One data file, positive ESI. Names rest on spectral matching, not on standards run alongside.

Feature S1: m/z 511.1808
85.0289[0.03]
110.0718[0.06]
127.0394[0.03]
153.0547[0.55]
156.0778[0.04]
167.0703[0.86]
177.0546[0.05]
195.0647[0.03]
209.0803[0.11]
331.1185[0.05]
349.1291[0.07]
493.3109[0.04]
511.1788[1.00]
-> Fragment formulas: 349.1291 C18H21O7+, 209.0803 C11H13O4+, 167.0703 C9H11O3+, 153.0547 C8H9O3+. C24H31O12+; most likely C24H30O12 as [M+H]+. No structure assigned. Class: Flavonoids. (p = 0.94). It comes off at 4.6 min.
Chance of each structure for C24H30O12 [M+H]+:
  plumerubroside, COc1cc(OC2OC(CO)C(O)C(O)C2O)c2c(c1)OC(c1cc(OC)c(O)c(OC)c1)C(O)C2: 0.22
  COc1cc(C2Oc3cc(OC4OC(CO)C(O)C(O)C4O)cc(OC)c3CC2O)cc(OC)c1O: 0.09
  none of these: 0.69

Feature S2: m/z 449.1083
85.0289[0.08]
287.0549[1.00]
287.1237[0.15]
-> Main product ions: 287.0549 C15H11O6+, 85.0289 C4H5O2+. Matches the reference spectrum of Kaempferol-3-O-glucoside. Formula C21H20O11, ion [M+H]+, structure O=c1c(OC2OC(CO)C(O)C(O)C2O)c(-c2ccc(O)cc2)oc2cc(O)cc(O)c12. The isomer Kaempferol-4'-glucoside (O=c1c(O)c(-c2ccc(OC3OC(CO)C(O)C(O)C3O)cc2)oc2cc(O)cc(O)c12) fits about as well. Compound class: Phenylpropanoids and polyketides / Flavonoids. It comes off at 4.6 min.

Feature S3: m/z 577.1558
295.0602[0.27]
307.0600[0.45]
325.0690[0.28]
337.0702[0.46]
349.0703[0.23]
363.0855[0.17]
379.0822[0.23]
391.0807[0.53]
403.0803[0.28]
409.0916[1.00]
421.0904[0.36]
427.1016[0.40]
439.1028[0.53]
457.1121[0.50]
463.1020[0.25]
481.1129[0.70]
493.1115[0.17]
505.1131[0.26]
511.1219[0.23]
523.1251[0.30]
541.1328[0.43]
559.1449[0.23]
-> Main product ions: 481.1129 C25H21O10+, 439.1028 C23H19O9+, 409.0916 C22H17O8+. The ion is C27H29O14+. (p = 1.00). It comes off at 4.7 min.

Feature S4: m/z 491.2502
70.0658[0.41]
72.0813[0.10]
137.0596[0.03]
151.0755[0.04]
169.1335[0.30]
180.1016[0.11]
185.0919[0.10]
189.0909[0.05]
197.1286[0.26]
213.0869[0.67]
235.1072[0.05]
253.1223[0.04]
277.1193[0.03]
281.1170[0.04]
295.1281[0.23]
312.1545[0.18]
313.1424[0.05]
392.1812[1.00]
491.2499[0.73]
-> C24H35N4O7+; most likely C24H34N4O7 as [M+H]+. No structure assigned. (p = 1.00). It comes off at 4.6 min.
Chance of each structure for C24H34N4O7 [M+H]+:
  COC(=O)C(Cc1ccccc1)NC(=O)C(CC(=O)O)NC(=O)C1CCCN1C(=O)C(N)C(C)C (in silico): 0.21
  none of these: 0.79

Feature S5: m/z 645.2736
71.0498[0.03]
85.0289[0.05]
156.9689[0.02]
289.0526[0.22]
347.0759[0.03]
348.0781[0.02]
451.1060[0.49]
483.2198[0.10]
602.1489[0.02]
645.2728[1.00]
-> C28H46NaO15+; most likely C28H46O15 as [M+Na]+. No structure assigned. Class: Prenol lipids. This ion alone may not settle the call. (p = 0.92). It comes off at 4.6 min.

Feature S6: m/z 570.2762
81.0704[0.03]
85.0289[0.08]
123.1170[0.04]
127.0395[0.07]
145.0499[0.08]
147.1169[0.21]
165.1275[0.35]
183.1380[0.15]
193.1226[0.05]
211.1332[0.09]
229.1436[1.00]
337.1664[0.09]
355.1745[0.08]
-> Peaks explained: 229.1436 C12H21O4+, 165.1275 C11H17O+, 147.1169 C11H15+. C24H44NO14+; most likely C24H40O14 as [M+NH4]+. No structure assigned. (p = 0.98). It comes off at 4.7 min.

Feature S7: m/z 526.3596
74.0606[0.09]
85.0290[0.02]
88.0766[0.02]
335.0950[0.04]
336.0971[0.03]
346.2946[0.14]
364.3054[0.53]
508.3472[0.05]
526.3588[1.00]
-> Best formula C25H51NO10 as [M+H]+; not identified further. It comes off at 4.6 min.

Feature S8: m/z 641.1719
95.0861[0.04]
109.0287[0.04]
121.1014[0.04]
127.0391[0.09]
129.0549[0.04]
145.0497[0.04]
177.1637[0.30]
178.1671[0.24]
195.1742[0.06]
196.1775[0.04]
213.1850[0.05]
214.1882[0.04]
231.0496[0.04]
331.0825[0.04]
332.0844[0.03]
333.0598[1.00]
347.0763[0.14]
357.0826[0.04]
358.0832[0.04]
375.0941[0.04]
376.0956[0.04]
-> C28H33O17+; most likely C28H32O17 as [M+H]+. No structure assigned. Class: Flavonoids. (p = 0.98). It comes off at 4.6 min.

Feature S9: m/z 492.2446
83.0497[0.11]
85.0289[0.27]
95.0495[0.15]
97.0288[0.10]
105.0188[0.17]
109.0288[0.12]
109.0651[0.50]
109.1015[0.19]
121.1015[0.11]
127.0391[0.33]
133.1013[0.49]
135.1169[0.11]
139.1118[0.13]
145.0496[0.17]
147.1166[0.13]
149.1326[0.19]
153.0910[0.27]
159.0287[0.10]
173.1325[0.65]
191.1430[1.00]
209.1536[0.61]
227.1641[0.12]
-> C22H38NO11+; most likely C22H34O11 as [M+NH4]+. No structure assigned. (p = 0.99). It comes off at 4.5 min.

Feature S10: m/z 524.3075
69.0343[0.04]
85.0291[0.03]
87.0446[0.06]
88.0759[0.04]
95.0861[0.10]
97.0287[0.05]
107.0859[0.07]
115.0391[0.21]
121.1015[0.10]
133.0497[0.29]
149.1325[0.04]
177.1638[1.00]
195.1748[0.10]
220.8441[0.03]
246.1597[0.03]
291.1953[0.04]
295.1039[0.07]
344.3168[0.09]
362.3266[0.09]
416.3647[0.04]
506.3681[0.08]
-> Fragments: 195.1748 C13H23O+, 177.1638 C13H21+, 133.0497 C5H9O4+, 115.0391 C5H7O3+. [M+NH4]+ of C24H42O11; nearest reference CC(O)C=CC1C(C)CC(OC2OC(COC3OCC(O)(CO)C3O)C(O)C(O)C2O)CC1(C)C, or a close isomer. Belongs to Lipids and lipid-like molecules / Prenol lipids. It comes off at 4.5 min.

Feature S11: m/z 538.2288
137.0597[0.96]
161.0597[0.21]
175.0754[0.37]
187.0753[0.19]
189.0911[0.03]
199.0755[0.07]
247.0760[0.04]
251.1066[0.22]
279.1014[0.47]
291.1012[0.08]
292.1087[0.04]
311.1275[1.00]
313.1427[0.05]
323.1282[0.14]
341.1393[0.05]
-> Formula C26H32O11, ion [M+NH4]+. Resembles Dehydrodiconiferyl alcohol 4-O-beta-D-glucopyranoside (COc1cc(C2Oc3c(OC)cc(C=CCO)cc3C2CO)ccc1OC1OC(CO)C(O)C(O)C1O) but not peak for peak; possibly an isomer. Class: 2-arylbenzofuran flavonoids. It comes off at 4.7 min.

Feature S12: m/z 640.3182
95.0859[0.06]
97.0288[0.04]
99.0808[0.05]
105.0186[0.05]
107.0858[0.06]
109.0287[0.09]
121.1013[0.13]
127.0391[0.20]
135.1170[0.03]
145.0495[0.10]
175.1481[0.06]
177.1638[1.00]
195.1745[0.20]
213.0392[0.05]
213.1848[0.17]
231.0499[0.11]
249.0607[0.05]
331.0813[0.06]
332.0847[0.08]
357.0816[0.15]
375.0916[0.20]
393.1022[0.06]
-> C28H50NO15+; most likely C28H46O15 as [M+NH4]+. No structure assigned. Class: Prenol lipids. (p = 0.96). It comes off at 4.5 min.

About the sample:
Organism or sample type: Goeppertia ornata
Mass spectrometer: Orbitrap Fusion
Study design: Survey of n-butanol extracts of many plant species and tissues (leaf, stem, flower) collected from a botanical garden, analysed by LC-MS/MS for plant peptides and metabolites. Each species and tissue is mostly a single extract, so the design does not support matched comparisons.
Setting: botanical garden, adult live plants
Material: leaf
Dataset: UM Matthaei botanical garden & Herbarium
Keywords: Plant peptides
